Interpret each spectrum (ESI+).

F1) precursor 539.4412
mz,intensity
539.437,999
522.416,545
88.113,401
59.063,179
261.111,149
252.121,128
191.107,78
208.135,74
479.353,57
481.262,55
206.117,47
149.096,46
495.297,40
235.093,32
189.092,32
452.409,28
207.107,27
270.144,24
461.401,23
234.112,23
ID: Ion formula C31H59N2O5+; adduct and structure open. Another ion of the same compound would help confirm this. (p = 0.95). Elutes at 5.5 min.

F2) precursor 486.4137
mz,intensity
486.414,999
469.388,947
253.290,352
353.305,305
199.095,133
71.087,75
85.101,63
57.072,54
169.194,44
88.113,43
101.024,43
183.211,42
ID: C28H56NO5+; most likely C28H52O5 as [M+NH4]+. No structure assigned. (p = 0.97). Elutes at 5.8 min.

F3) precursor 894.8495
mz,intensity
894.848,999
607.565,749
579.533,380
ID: C56H112NO6+; most likely C56H108O6 as [M+NH4]+. No structure assigned. Likely class: Glycerolipids. (p = 0.99). Elutes at 11.2 min.

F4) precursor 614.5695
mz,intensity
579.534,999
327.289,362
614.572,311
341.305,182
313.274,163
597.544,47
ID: diacylglycerol; DG 34:0; C37H72O5; [M+NH4]+. Elutes at 8.4 min.

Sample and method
Sample: material: lipid standards; run type: standard; method: QTOF positive mode
Project: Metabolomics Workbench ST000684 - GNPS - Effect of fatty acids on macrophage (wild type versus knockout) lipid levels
